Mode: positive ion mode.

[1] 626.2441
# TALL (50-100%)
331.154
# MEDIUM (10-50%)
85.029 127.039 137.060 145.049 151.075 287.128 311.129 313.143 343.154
Likely formula C29H36O14 ([M+NH4]+, ion C29H40NO14+). Observed at 5.0 min.
Peaks:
85.029 C4H5O2+
127.039 C6H7O3+
145.049 C6H9O4+
151.075 C9H11O2+
287.128 C17H19O4+
311.129 C19H19O4+
313.143 C19H21O4+
331.154 C19H23O5+
343.154 C20H23O5+
Candidates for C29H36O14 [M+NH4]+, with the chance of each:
COc1cc(C2Oc3c(OC)cc(CCCO)cc3C2COC2OC(COC(=O)CC(=O)O)C(O)C(O)C2O)ccc1O (in silico) 0.21
other 0.79

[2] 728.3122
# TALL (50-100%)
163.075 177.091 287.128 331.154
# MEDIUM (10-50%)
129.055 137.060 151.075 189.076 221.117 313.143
Likely formula C34H46O16 ([M+NH4]+, ion C34H50NO16+). Observed at 5.0 min.
Peaks:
129.055 C6H9O3+
151.075 C9H11O2+
163.075 C10H11O2+
177.091 C11H13O2+
189.076 C8H13O5+
221.117 C13H17O3+
287.128 C17H19O4+
313.143 C19H21O4+
331.154 C19H23O5+

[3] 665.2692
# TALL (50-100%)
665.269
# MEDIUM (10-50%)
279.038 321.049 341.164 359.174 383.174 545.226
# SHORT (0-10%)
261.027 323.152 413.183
No annotation. Observed at 5.0 min.

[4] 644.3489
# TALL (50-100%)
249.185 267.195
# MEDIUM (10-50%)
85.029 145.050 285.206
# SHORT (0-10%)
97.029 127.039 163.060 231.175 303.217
Likely formula C28H50O15 ([M+NH4]+, ion C28H54NO15+). Observed at 5.0 min.
Peaks:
85.029 C4H5O2+
127.039 C6H7O3+
145.050 C6H9O4+
249.185 C16H25O2+
267.195 C16H27O3+
285.206 C16H29O4+

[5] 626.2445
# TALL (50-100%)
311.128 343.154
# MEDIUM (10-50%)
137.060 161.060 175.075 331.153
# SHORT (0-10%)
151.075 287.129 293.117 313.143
Likely formula C29H36O14 ([M+NH4]+, ion C29H40NO14+). Observed at 5.0 min.
Peaks:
151.075 C9H11O2+
161.060 C10H9O2+
175.075 C11H11O2+
287.129 C17H19O4+
293.117 C19H17O3+
311.128 C19H19O4+
313.143 C19H21O4+
331.153 C19H23O5+
343.154 C20H23O5+

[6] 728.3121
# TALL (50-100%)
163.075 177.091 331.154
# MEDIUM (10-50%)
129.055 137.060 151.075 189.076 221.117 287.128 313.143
Likely formula C34H46O16 ([M+NH4]+, ion C34H50NO16+). Observed at 5.0 min.
Peaks:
129.055 C6H9O3+
151.075 C9H11O2+
163.075 C10H11O2+
177.091 C11H13O2+
189.076 C8H13O5+
221.117 C13H17O3+
287.128 C17H19O4+
313.143 C19H21O4+
331.154 C19H23O5+

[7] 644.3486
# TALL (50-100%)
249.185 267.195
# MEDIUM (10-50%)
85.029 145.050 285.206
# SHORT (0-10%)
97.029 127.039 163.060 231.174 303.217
Likely formula C28H50O15 ([M+NH4]+, ion C28H54NO15+). Observed at 5.0 min.
Peaks:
85.029 C4H5O2+
127.039 C6H7O3+
145.050 C6H9O4+
163.060 C6H11O5+
249.185 C16H25O2+
267.195 C16H27O3+
285.206 C16H29O4+
303.217 C16H31O5+

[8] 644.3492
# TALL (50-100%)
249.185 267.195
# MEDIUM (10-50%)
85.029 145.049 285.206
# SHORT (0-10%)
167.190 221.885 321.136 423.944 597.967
Likely formula C28H50O15 ([M+NH4]+, ion C28H54NO15+). Likely class: Fatty Acyls. Observed at 5.1 min.
Peaks:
85.029 C4H5O2+
145.049 C6H9O4+
249.185 C16H25O2+
267.195 C16H27O3+
285.206 C16H29O4+

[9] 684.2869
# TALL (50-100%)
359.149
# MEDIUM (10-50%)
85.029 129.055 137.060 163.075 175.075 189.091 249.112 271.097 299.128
Likely formula C32H42O15 ([M+NH4]+, ion C32H46NO15+). Observed at 5.1 min.
Peaks:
85.029 C4H5O2+
129.055 C6H9O3+
163.075 C10H11O2+
175.075 C11H11O2+
189.091 C12H13O2+
249.112 C14H17O4+
271.097 C16H15O4+
299.128 C18H19O4+
359.149 C20H23O6+

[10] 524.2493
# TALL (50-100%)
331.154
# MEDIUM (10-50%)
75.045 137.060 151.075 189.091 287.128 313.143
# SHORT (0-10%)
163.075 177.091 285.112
Tentative: Icariside E4 (C26H34O10, [M+NH4]+), COc1cc(C2Oc3c(OC)cc(CCCO)cc3C2CO)ccc1OC1OC(C)C(O)C(O)C1O, or a close isomer. Observed at 5.1 min.
Peaks:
151.075 C9H11O2+
163.075 C10H11O2+
177.091 C11H13O2+
287.128 C17H19O4+
313.143 C19H21O4+
331.154 C19H23O5+

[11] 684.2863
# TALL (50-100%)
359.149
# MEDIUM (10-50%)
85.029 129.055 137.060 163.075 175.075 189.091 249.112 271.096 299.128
Likely formula C32H42O15 ([M+NH4]+, ion C32H46NO15+). Observed at 5.1 min.
Peaks:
85.029 C4H5O2+
129.055 C6H9O3+
163.075 C10H11O2+
175.075 C11H11O2+
189.091 C12H13O2+
249.112 C14H17O4+
271.096 C16H15O4+
299.128 C18H19O4+
359.149 C20H23O6+

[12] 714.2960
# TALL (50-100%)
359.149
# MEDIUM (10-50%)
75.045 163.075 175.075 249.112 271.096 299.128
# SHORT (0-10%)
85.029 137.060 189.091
Likely formula C33H44O16 ([M+NH4]+, ion C33H48NO16+). Observed at 5.1 min.
Peaks:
75.045 C3H7O2+
85.029 C4H5O2+
163.075 C10H11O2+
175.075 C11H11O2+
189.091 C12H13O2+
249.112 C14H17O4+
271.096 C16H15O4+
299.128 C18H19O4+
359.149 C20H23O6+

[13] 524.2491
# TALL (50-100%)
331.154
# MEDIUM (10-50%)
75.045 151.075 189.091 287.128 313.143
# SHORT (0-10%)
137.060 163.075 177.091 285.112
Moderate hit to Icariside E4, COc1cc(C2Oc3c(OC)cc(CCCO)cc3C2CO)ccc1OC1OC(C)C(O)C(O)C1O; C26H34O10 as [M+NH4]+. The formula is firmer than the structure. Observed at 5.1 min.
Peaks:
151.075 C9H11O2+
163.075 C10H11O2+
177.091 C11H13O2+
287.128 C17H19O4+
313.143 C19H21O4+
331.154 C19H23O5+

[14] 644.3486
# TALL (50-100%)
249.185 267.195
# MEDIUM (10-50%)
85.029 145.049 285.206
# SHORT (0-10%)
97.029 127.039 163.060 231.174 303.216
Likely formula C28H50O15 ([M+NH4]+, ion C28H54NO15+). Observed at 5.1 min.
Peaks:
85.029 C4H5O2+
127.039 C6H7O3+
145.049 C6H9O4+
249.185 C16H25O2+
267.195 C16H27O3+
285.206 C16H29O4+
303.216 C16H31O5+

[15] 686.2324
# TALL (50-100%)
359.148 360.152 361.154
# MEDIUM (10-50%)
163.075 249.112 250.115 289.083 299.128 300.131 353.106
Unassigned. Observed at 5.1 min.

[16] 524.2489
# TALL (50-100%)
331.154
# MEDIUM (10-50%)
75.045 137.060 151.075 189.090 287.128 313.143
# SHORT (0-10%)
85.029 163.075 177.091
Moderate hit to Icariside E4, COc1cc(C2Oc3c(OC)cc(CCCO)cc3C2CO)ccc1OC1OC(C)C(O)C(O)C1O; C26H34O10 as [M+NH4]+. The formula is firmer than the structure. Observed at 5.1 min.
Peaks:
85.029 C4H5O2+
151.075 C9H11O2+
163.075 C10H11O2+
177.091 C11H13O2+
287.128 C17H19O4+
313.143 C19H21O4+
331.154 C19H23O5+

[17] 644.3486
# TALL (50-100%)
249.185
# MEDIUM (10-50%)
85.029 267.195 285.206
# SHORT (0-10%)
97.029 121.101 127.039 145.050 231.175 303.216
Likely formula C28H50O15 ([M+NH4]+, ion C28H54NO15+). Observed at 5.1 min.
Peaks:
85.029 C4H5O2+
127.039 C6H7O3+
145.050 C6H9O4+
249.185 C16H25O2+
267.195 C16H27O3+
285.206 C16H29O4+
303.216 C16H31O5+

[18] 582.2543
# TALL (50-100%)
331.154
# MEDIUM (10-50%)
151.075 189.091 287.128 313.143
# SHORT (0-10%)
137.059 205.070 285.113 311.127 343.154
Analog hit: Icariside E4 | COc1cc(C2Oc3c(OC)cc(CCCO)cc3C2CO)ccc1OC1OC(C)C(O)C(O)C1O | [M+NH4]+ | delta +58.0055 | +C2H2O2. That gives C28H36O12 ([M+NH4]+). The scaffold is a hypothesis. Observed at 5.1 min.
Peaks:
151.075 C9H11O2+
189.091 C12H13O2+
205.070 C8H13O6+
285.113 C17H17O4+
287.128 C17H19O4+
311.127 C19H19O4+
313.143 C19H21O4+
331.154 C19H23O5+
343.154 C20H23O5+

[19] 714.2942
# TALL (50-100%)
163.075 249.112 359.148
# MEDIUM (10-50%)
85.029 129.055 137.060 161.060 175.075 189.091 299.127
Likely formula C33H44O16 ([M+NH4]+, ion C33H48NO16+). Observed at 5.1 min.
Peaks:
85.029 C4H5O2+
129.055 C6H9O3+
161.060 C10H9O2+
163.075 C10H11O2+
175.075 C11H11O2+
189.091 C12H13O2+
249.112 C14H17O4+
299.127 C18H19O4+
359.148 C20H23O6+

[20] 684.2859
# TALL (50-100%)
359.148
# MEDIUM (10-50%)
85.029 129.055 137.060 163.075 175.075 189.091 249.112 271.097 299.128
Likely formula C32H42O15 ([M+NH4]+, ion C32H46NO15+). Observed at 5.1 min.
Peaks:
85.029 C4H5O2+
129.055 C6H9O3+
163.075 C10H11O2+
175.075 C11H11O2+
189.091 C12H13O2+
249.112 C14H17O4+
271.097 C16H15O4+
299.128 C18H19O4+
359.148 C20H23O6+

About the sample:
Sample origin: Illicium verum
Instrument: Orbitrap Fusion
Run details: material: leaf; setting: botanical garden, adult live plants
Dataset: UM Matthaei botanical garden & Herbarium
